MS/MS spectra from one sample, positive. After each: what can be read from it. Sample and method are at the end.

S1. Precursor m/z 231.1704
72.0810[100] = C4H10N+ (C7H13NO3 lost)
132.1021[45] = C6H14NO2+ (C5H9NO lost)
86.0965[15] = C5H12N+ (C6H11NO3 lost)
213.1026[8]
208.9553[6]
55.0547[5] = C4H7+ (C7H16N2O3 lost)
73.0844[5]
231.1702[4] = precursor
-> Ion C11H23N2O3+, likely [M+H]+ of C11H22N2O3; structure open. Class: Carboxylic acids and derivatives. Observed at 2.0 min.
Possible structures for C11H22N2O3 [M+H]+ (probability): Valylleucine, CC(C)CC(NC(=O)C(N)C(C)C)C(=O)O (0.08); ValylIsoleucine, CCC(C)C(NC(=O)C(N)C(C)C)C(=O)O (0.05); something else (0.87)

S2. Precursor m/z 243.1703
130.0865[100] = C6H12NO2+ (C6H11NO lost)
86.0965[82] = C5H12N+ (C7H11NO3 lost)
227.0847[21]
70.0654[13] = C4H8N+ (C8H15NO3 lost)
243.1703[9] = precursor
131.0898[8]
132.1022[6] = C6H14NO2+ (C6H9NO lost)
-> Ion C12H23N2O3+, likely [M+H]+ of C12H22N2O3; structure open. Observed at 2.4 min.

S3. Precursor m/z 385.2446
86.0965[100] = C5H12N+
70.0654[70] = C4H8N+
229.1546[50] = C11H21N2O3+ (C7H12N2O2 lost)
72.0810[35] = C4H10N+
129.1024[30] = C6H13N2O+
185.1649[14] = C10H21N2O+
116.0707[13] = C5H10NO2+
84.0809[10] = C5H10N+
340.0964[7]
112.0870[6] = C5H10N3+
157.0971[6] = C7H13N2O2+
157.1335[6] = C8H17N2O+
230.1582[5]
87.0998[5]
171.1492[4] = C9H19N2O+
155.0818[4] = C7H11N2O2+
120.0809[4] = C8H10N+
71.0687[4]
185.1290[4] = C9H17N2O2+
215.1391[4] = C10H19N2O3+ (C8H14N2O2 lost)
-> Ion C18H33N4O5+, likely [M+H]+ of C18H32N4O5; structure open. Observed at 2.5 min.
Possible structures for C18H32N4O5 [M+H]+ (probability): CCC(C)C(NC(=O)C(NC(=O)CN)C(C)C)C(=O)N1CCCC1C(=O)O (in silico) (0.07); CC(C)CC(NC(=O)C(NC(=O)CN)C(C)C)C(=O)N1CCCC1C(=O)O (in silico) (0.04); something else (0.89)

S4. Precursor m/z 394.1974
120.0809[100] = C8H10N+
86.0965[46] = C5H12N+
72.0810[45] = C4H10N+
128.1072[34] = C7H14NO+
136.0760[32] = C8H10NO+
70.0654[20] = C4H8N+
201.1237[19] = C9H17N2O3+ (C10H11NO3 lost)
249.1598[17] = C14H21N2O2+ (C5H7NO4 lost)
84.0809[12] = C5H10N+
273.1807[12] = C13H25N2O4+ (C6H3NO2 lost)
229.1183[11] = C10H17N2O4+ (C9H11NO2 lost)
121.0844[10]
116.0708[10] = C5H10NO2+
265.1552[9] = C14H21N2O3+ (C5H7NO3 lost)
129.1025[9] = C6H13N2O+
166.0862[9] = C9H12NO2+
277.1184[8] = C14H17N2O4+ (C5H11NO2 lost)
231.1701[7] = C11H23N2O3+ (C8H5NO3 lost)
84.0445[7] = C4H6NO+
87.0998[6]
183.1135[5] = C9H15N2O2+
277.1544[5] = C15H21N2O3+ (C4H7NO3 lost)
-> Ion C19H28N3O6+, likely [M+H]+ of C19H27N3O6; structure open. Observed at 2.5 min.

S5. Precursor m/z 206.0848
104.0529[100] = C4H10NS+ (C4H6O3 lost)
150.0584[79] = C5H12NO2S+ (C3H4O lost)
158.0812[59] = C7H12NO3+ (CH4S lost)
133.0320[35] = C5H9O2S+ (C3H7NO lost)
56.0499[33] = C3H6N+ (C5H10O3S lost)
112.0758[26] = C6H10NO+ (C2H6O2S lost)
160.0791[11] = C7H14NOS+ (CH2O2 lost)
57.0339[8] = C3H5O+ (C5H11NO2S lost)
61.0110[7] = C2H5S+ (C6H11NO3 lost)
102.0550[5] = C4H8NO2+ (C4H8OS lost)
151.0619[5]
84.9597[4]
-> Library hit: C(=O)(O)C(CCSC)NC(=O)CC; C8H15NO3S; [M+H]+. Observed at 2.1 min.

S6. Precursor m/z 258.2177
145.1337[100] = C7H17N2O+ (C6H11NO lost)
86.0965[41] = C5H12N+ (C8H16N2O2 lost)
258.2175[36] = precursor
126.0915[17] = C7H12NO+ (C6H16N2O lost)
128.1072[13] = C7H14NO+ (C6H14N2O lost)
146.1371[9]
107.0492[9] = C7H7O+ (C6H21N3O lost)
212.0788[5]
236.0582[5]
91.0541[5] = C7H7+ (C6H21N3O2 lost)
240.0443[5]
235.0630[4]
241.1544[4]
84.0809[4] = C5H10N+ (C8H18N2O2 lost)
-> Ion C13H28N3O2+, likely [M+H]+ of C13H27N3O2; structure open. Class: Carboxylic acids and derivatives. Observed at 1.9 min.
Possible structures for C13H27N3O2 [M+H]+ (probability): CCC(C)C(N)C(=O)NCCCCCNC(C)=O (in silico) (0.14); something else (0.86)

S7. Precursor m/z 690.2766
230.1135[100] = C9H16N3O4+
70.0654[57] = C4H8N+
72.0811[35] = C4H10N+
330.1289[16]
213.0869[14] = C9H13N2O4+
215.1026[10] = C9H15N2O4+
133.0610[8] = C4H9N2O3+
231.1167[8]
104.0529[5] = C4H10NS+
-> Ion formula C27H44N7O12S+; adduct and structure open. Observed at 2.0 min.

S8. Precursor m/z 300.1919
116.0707[100] = C5H10NO2+ (C9H16N2O2 lost)
157.1336[37] = C8H17N2O+ (C6H9NO3 lost)
86.0965[35] = C5H12N+
89.0597[20]
70.0654[15] = C4H8N+
133.0863[14]
283.1758[12]
185.1288[7] = C9H17N2O2+ (C5H9NO2 lost)
277.0001[7]
258.9886[6]
84.0808[6] = C5H10N+
117.0740[5]
223.9885[5]
172.0065[4]
-> Ion C14H26N3O4+, likely [M+H]+ of C14H25N3O4; structure open. Class: Carboxylic acids and derivatives. Observed at 1.9 min.
Possible structures for C14H25N3O4 [M+H]+ (probability): Ala-Ile-Pro, CCC(C)C(NC(=O)C(C)N)C(=O)N1CCCC1C(=O)O (0.50); Ala-Leu-Pro, CC(C)CC(NC(=O)C(C)N)C(=O)N1CCCC1C(=O)O (0.04); Leu-Ala-Pro, CC(C)CC(N)C(=O)NC(C)C(=O)N1CCCC1C(=O)O (0.03); something else (0.43)

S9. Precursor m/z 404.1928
159.0917[100] = C10H11N2+
245.0919[71] = C13H13N2O3+ (C6H13N3O2 lost)
262.1187[40] = C13H16N3O3+ (C6H10N2O2 lost)
86.0965[34] = C5H12N+
144.0810[15] = C10H10N+
170.0599[15] = C11H8NO+
187.0865[13] = C11H11N2O+
139.0392[13] = C7H7O3+
72.0811[13] = C4H10N+
115.0868[12] = C5H11N2O+
132.0810[10] = C9H10N+
70.0654[10] = C4H8N+
130.0653[10] = C9H8N+
246.0955[9]
160.0950[7]
129.1023[7] = C6H13N2O+
172.0715[7] = C6H10N3O3+
203.1396[6] = C9H19N2O3+
143.0818[6] = C6H11N2O2+
126.0552[5] = C6H8NO2+
203.0818[5] = C11H11N2O2+
84.0444[5] = C4H6NO+
-> Ion C19H26N5O5+, likely [M+H]+ of C19H25N5O5; structure open. Observed at 2.2 min.
Possible structures for C19H25N5O5 [M+H]+ (probability): CC(N)C(=O)NC(C)C(=O)NC(Cc1c[nH]c2ccccc12)C(=O)NCC(=O)O (in silico) (0.14); something else (0.86)

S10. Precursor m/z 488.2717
101.0710[100] = C4H9N2O+
242.1498[81] = C11H20N3O3+
183.1131[73] = C9H15N2O2+
243.1339[73] = C11H19N2O4+
84.0445[71] = C4H6NO+
86.0965[66] = C5H12N+
72.0810[52] = C4H10N+
201.1237[47] = C9H17N2O3+
197.1287[46] = C10H17N2O2+
339.1661[32] = C15H23N4O5+ (C6H15NO3 lost)
260.1606[29] = C11H22N3O4+
211.1082[25] = C10H15N2O3+
132.1022[23] = C6H14NO2+
70.0655[17] = C4H8N+
229.1182[16] = C10H17N2O4+
129.0661[14] = C5H9N2O2+
102.0550[13] = C4H8NO2+
225.1237[9] = C11H17N2O3+
228.1345[9] = C10H18N3O3+
159.0918[8] = C10H11N2+
129.1024[8] = C6H13N2O+
83.0604[8] = C4H7N2+
-> Ion C21H38N5O8+, likely [M+H]+ of C21H37N5O8; structure open. Observed at 2.4 min.

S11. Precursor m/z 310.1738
310.1735[100] = precursor
197.0900[55] = C7H14N2NaO3+ (C6H11NO lost)
154.0839[12] = C6H13NNaO2+ (C7H12N2O2 lost)
86.0965[5] = C5H12N+
98.0213[5] = C2H5NNaO2+
292.1644[4] = C13H23N3NaO3+ (H2O lost)
72.0811[3] = C4H10N+
84.0808[3] = C5H10N+
198.0930[3]
70.0653[3] = C4H8N+
120.0810[3] = C8H10N+ (C5H15N2NaO4 lost)
179.0791[3] = C7H12N2NaO2+ (C6H13NO2 lost)
-> Ion C13H25N3NaO4+, likely [M+Na]+ of C13H25N3O4; structure open. Observed at 2.2 min.

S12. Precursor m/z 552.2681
70.0654[100] = C4H8N+
318.1659[33] = C13H24N3O6+
199.1080[32] = C9H15N2O3+
171.1129[25] = C8H15N2O2+
207.1132[17] = C11H15N2O2+
86.0965[12] = C5H12N+
221.1132[11] = C8H17N2O5+
120.0808[9] = C8H10N+
282.1447[9] = C13H20N3O4+
72.0810[8] = C4H10N+
300.1554[8] = C13H22N3O5+
129.1024[8] = C6H13N2O+
185.0924[8] = C8H13N2O3+
84.0808[7] = C5H10N+
136.0759[6] = C8H10NO+
307.1038[6] = C13H15N4O5+
200.1113[6]
319.1690[5]
203.1027[5] = C8H15N2O4+
116.0706[5] = C5H10NO2+
110.0714[5] = C5H8N3+
208.1169[5]
-> Ion C25H38N5O9+, likely [M+H]+ of C25H37N5O9; structure open. Class: Polypeptides. Observed at 2.3 min.
Possible structures for C25H37N5O9 [M+H]+ (probability): CC(O)C(NC(=O)C(NC(=O)C1CCCN1C(=O)C(Cc1ccccc1)NC(=O)C(N)CO)C(C)O)C(=O)O (in silico) (0.19); something else (0.81)

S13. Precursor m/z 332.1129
269.0807[100] = C16H13O4+ (CH5NO2 lost)
286.1073[55] = C16H16NO4+ (CH2O2 lost)
223.0753[40] = C15H11O2+ (C2H7NO4 lost)
315.0861[30] = C17H15O6+ (NH3 lost)
240.1017[28] = C15H14NO2+ (C2H4O4 lost)
225.0906[18] = C15H13O2+ (C2H5NO4 lost)
332.1123[18] = precursor
270.0844[16]
251.0706[12] = C16H11O3+ (CH7NO3 lost)
187.1443[10]
227.0705[8] = C14H11O3+ (C3H7NO3 lost)
287.1112[8]
316.0890[8]
273.0755[6] = C15H13O5+ (C2H5NO lost)
224.0785[5]
308.9008[5]
70.0654[5] = C4H8N+
199.0753[5] = C13H11O2+ (C4H7NO4 lost)
-> Ion formula C17H18NO6+; adduct and structure open. Class: Carboxylic acids and derivatives. Observed at 1.8 min.

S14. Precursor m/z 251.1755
180.1020[100] = C10H14NO2+ (C4H9N lost)
120.0809[99] = C8H10N+ (C6H13NO2 lost)
86.0964[22] = C5H12N+ (C9H11NO2 lost)
107.0491[11] = C7H7O+ (C7H16N2O lost)
181.1053[11]
121.0648[10] = C8H9O+ (C6H14N2O lost)
121.0843[8]
70.0654[7] = C4H8N+ (C10H15NO2 lost)
251.1754[7] = precursor
192.0658[7]
129.1024[6] = C6H13N2O+ (C8H10O lost)
104.0342[5]
138.0915[5] = C8H12NO+ (C6H11NO lost)
84.0808[5] = C5H10N+ (C9H13NO2 lost)
163.0758[4] = C10H11O2+ (C4H12N2 lost)
-> Ion formula C14H23N2O2+; adduct and structure open. Observed at 2.4 min.

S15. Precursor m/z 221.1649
86.0965[100] = C5H12N+ (C8H9NO lost)
221.1648[85] = precursor
204.1385[42] = C13H18NO+ (NH3 lost)
91.0542[19] = C7H7+ (C6H14N2O lost)
120.0809[14] = C8H10N+ (C5H11NO lost)
90.9766[9]
103.1229[7] = C5H15N2+ (C8H6O lost)
87.0998[5]
205.1419[5]
69.0701[5] = C5H9+ (C8H12N2O lost)
-> Ion C13H21N2O+, likely [M+H]+ of C13H20N2O; structure open. Observed at 1.8 min.
Possible structures for C13H20N2O [M+H]+ (probability): N-(5-aminopentyl)-2-phenylacetamide, NCCCCCNC(=O)Cc1ccccc1 (in silico) (0.23); something else (0.77)

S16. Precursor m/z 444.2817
72.0810[100] = C4H10N+
171.1493[62] = C9H19N2O+
199.1445[51] = C10H19N2O2+
118.0864[32] = C5H12NO2+
246.1447[29] = C10H20N3O4+ (C10H18N2O2 lost)
175.1080[24] = C7H15N2O3+
86.0965[22] = C5H12N+
129.0660[14] = C5H9N2O2+
129.1024[13] = C6H13N2O+
270.1814[12] = C13H24N3O3+ (C7H14N2O3 lost)
70.0654[11] = C4H8N+
84.0808[10] = C5H10N+
201.1243[10] = C9H17N2O3+
172.1533[7]
200.1480[5]
101.0712[5] = C4H9N2O+
116.0709[4] = C5H10NO2+
228.1343[4] = C10H18N3O3+
327.2018[4]
-> Ion C20H38N5O6+, likely [M+H]+ of C20H37N5O6; structure open. Observed at 2.1 min.
Possible structures for C20H37N5O6 [M+H]+ (probability): CC(NC(=O)C(NC(=O)C(N)C(C)C)C(C)C)C(=O)NCC(=O)NC(C(=O)O)C(C)C (in silico) (0.21); something else (0.79)

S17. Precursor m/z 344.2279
89.0597[100] = C4H9O2+
133.0862[63] = C6H13O3+
72.0810[39]
187.1079[33]
327.2011[28] = C14H31O8+ (NH3 lost)
116.0707[27]
86.0965[23]
177.1122[11] = C8H17O4+ (C6H17NO4 lost)
70.0654[10]
201.1235[8]
215.1029[6]
186.1240[6]
328.2043[6]
169.0973[5]
214.1185[5]
200.1396[5]
142.0865[5]
90.0630[5]
-> Ion formula C14H34NO8+; adduct and structure open. Observed at 2.2 min.

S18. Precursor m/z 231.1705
72.0810[100] = C4H10N+ (C7H13NO3 lost)
86.0965[73] = C5H12N+ (C6H11NO3 lost)
132.1021[23] = C6H14NO2+ (C5H9NO lost)
186.1127[15]
208.9552[11]
100.0392[11]
168.1020[11]
101.0235[11]
128.0707[8]
214.1073[7]
69.0702[7]
213.1025[6]
73.0844[6]
87.0998[5]
115.0755[5]
101.0597[5]
121.0650[5]
55.0547[5] = C4H7+ (C7H16N2O3 lost)
91.8920[5]
70.0654[4] = C4H8N+ (C7H15NO3 lost)
-> C11H22N2O3, [M+H]+: ValylIsoleucine or an isomer (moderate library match). CCC(C)C(NC(=O)C(N)C(C)C)C(=O)O. Observed at 2.6 min.

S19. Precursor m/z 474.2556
86.0965[100] = C5H12N+
229.1182[36] = C10H17N2O4+
87.0553[25] = C3H7N2O+
246.1447[23] = C10H20N3O4+
344.1449[17] = C14H22N3O7+ (C6H14N2O lost)
201.1236[15] = C9H17N2O3+
212.0918[15] = C10H14NO4+
183.1131[13] = C9H15N2O2+
187.1079[10] = C8H15N2O3+
166.0862[9] = C9H12NO2+
230.0770[8] = C8H12N3O5+
200.1397[8] = C9H18N3O2+
343.1608[7] = C14H23N4O6+ (C6H13NO2 lost)
88.0393[5] = C3H6NO2+
228.1340[5] = C10H18N3O3+
87.0998[5]
132.1019[4] = C6H14NO2+
141.1023[4] = C7H13N2O+
-> Ion C20H36N5O8+, likely [M+H]+ of C20H35N5O8; structure open. Observed at 2.3 min.

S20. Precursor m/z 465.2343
70.0654[100] = C4H8N+
120.0809[35] = C8H10N+
171.1127[15] = C8H15N2O2+
318.1662[15] = C13H24N3O6+ (C9H9NO lost)
203.1027[15] = C8H15N2O4+
217.1337[14] = C13H17N2O+
86.0965[14] = C5H12N+
199.1082[14] = C9H15N2O3+
74.0603[12] = C3H8NO+
245.1288[11] = C14H17N2O2+
72.0811[9] = C4H10N+
84.0810[8] = C5H10N+
221.1134[7] = C8H17N2O5+
110.0716[6] = C5H8N3+
129.1025[5] = C6H13N2O+
185.0925[5] = C8H13N2O3+
282.1446[5] = C13H20N3O4+ (C9H13NO3 lost)
71.0688[5]
120.0658[5] = C4H10NO3+
84.0446[5] = C4H6NO+
319.1704[4]
102.0548[4] = C4H8NO2+
-> Ion C22H33N4O7+, likely [M+H]+ of C22H32N4O7; structure open. Observed at 2.2 min.
Possible structures for C22H32N4O7 [M+H]+ (probability): CC(O)C(NC(=O)C(NC(=O)C1CCCN1C(=O)C(N)Cc1ccccc1)C(C)O)C(=O)O (in silico) (0.20); something else (0.80)

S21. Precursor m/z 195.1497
150.1279[100] = C10H16N+ (CH3NO lost)
167.1544[67] = C10H19N2+ (CO lost)
89.0597[53]
86.0965[48] = C5H12N+ (C6H7NO lost)
195.1496[42] = precursor
109.9588[29]
125.0837[15]
133.0862[11]
136.1123[11] = C9H14N+ (C2H5NO lost)
153.1387[10] = C9H17N2+ (C2H2O lost)
151.1313[10]
72.0810[9] = C4H10N+ (C7H9NO lost)
131.9512[9]
94.0652[9] = C6H8N+ (C5H11NO lost)
153.9487[9]
82.0652[8] = C5H8N+ (C6H11NO lost)
172.9778[8]
178.1230[7] = C11H16NO+ (NH3 lost)
84.0809[7] = C5H10N+ (C6H9NO lost)
149.9617[7]
124.0759[7] = C7H10NO+ (C4H9N lost)
73.0286[7]
-> Ion formula C11H19N2O+; adduct and structure open. Observed at 2.5 min.

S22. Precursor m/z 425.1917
389.1705[100] = C20H25N2O6+ (2 H2O lost)
341.1495[93] = C19H21N2O4+ (CH8O4 lost)
116.0707[81] = C5H10NO2+
264.1230[53] = C14H18NO4+ (C6H11NO4 lost)
120.0809[51] = C8H10N+
70.0654[45] = C4H8N+
263.1388[44] = C14H19N2O3+ (C6H10O5 lost)
150.0775[36]
198.0917[35] = C13H12NO+
342.1524[29]
86.0965[24] = C5H12N+
390.1740[23]
407.1801[19]
246.1126[15] = C14H16NO3+ (C6H13NO5 lost)
213.1236[14] = C10H17N2O3+
244.0966[12] = C14H14NO3+ (C6H15NO5 lost)
228.1015[12] = C14H14NO2+ (C6H15NO6 lost)
136.0760[11] = C8H10NO+
295.1145[11] = C10H19N2O8+ (C10H10 lost)
84.0808[10] = C5H10N+
114.0551[9] = C5H8NO2+
171.0806[9] = C12H11O+
-> Ion C20H29N2O8+, likely [M+H]+ of C20H28N2O8; structure open. Class: Carboxylic acids and derivatives. Observed at 2.4 min.
Possible structures for C20H28N2O8 [M+H]+ (probability): O=C(CNC(Cc1ccccc1)C(=O)N1CCCC1C(=O)O)C(O)C(O)C(O)CO (in silico) (0.13); O=C(O)C1CCCN1C(=O)C(Cc1ccccc1)NCC1(O)OC(CO)C(O)C1O (in silico) (0.04); something else (0.83)

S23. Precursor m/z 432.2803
89.0597[100] = C4H9O2+
133.0862[61] = C6H13O3+
86.0965[31]
177.1124[17] = C8H17O4+
72.0810[16]
70.0654[14]
415.2545[13] = C18H39O10+ (NH3 lost)
120.0809[8]
84.0808[8]
129.1024[7]
87.0441[6] = C4H7O2+
156.0772[4]
90.0631[4]
-> Ion formula C18H42NO10+; adduct and structure open. Class: Organooxygen compounds. Observed at 2.5 min.

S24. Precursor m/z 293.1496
130.0865[100] = C6H12NO2+ (C9H9NO2 lost)
293.1497[43] = precursor
136.0760[41] = C8H10NO+ (C7H11NO3 lost)
86.0965[37] = C5H12N+
70.0654[32] = C4H8N+
275.1389[23] = C15H19N2O3+ (H2O lost)
72.0811[19] = C4H10N+
90.9766[12]
120.0809[11] = C8H10N+ (C7H11NO4 lost)
84.0807[9] = C5H10N+
277.1544[8]
137.0792[7]
150.1275[7] = C10H16N+ (C5H5NO4 lost)
250.2284[6]
118.0322[6]
276.2062[5]
276.1418[5]
129.1022[5] = C6H13N2O+ (C9H8O3 lost)
99.9712[5]
150.8219[5]
158.9640[5]
110.0713[5]
-> Ion C15H21N2O4+, likely [M+H]+ of C15H20N2O4; structure open. Observed at 2.2 min.

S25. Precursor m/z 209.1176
131.0858[100] = C10H11+ (C2H6O3 lost)
149.0962[82] = C10H13O+ (C2H4O2 lost)
124.0759[52]
209.1174[41] = precursor
191.1067[37] = C12H15O2+ (H2O lost)
107.0856[32] = C8H11+ (C4H6O3 lost)
121.0650[28] = C8H9O+ (C4H8O2 lost)
84.9598[26]
145.1013[24] = C11H13+ (CH2O2 + H2O lost)
163.1120[23] = C11H15O+ (CH2O2 lost)
87.0442[22] = C4H7O2+ (C8H10O lost)
62.9821[18]
192.1021[18]
121.1013[18] = C9H13+ (C3H4O3 lost)
93.0699[17] = C7H9+ (C5H8O3 lost)
71.0495[17] = C4H7O+ (C8H10O2 lost)
164.1071[16]
114.0916[14]
168.0773[13] = C9H12O3+•
105.0699[13] = C8H9+ (C4H8O3 lost)
79.0544[13] = C6H7+ (C6H10O3 lost)
153.0548[12] = C8H9O3+ (C4H8 lost)
-> Ion formula C12H17O3+; adduct and structure open. Observed at 2.5 min.

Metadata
Species: Homo sapiens
Instrument: Q Exactive
Study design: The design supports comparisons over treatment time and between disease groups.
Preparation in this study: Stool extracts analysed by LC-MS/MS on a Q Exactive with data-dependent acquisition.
This injection: material: feces; clinical group: ulcerative colitis; time: week 2
Title: Untargeted Metabolomics Samples UCSD
Keywords: untargeted metabolomics, LCMS
Accession: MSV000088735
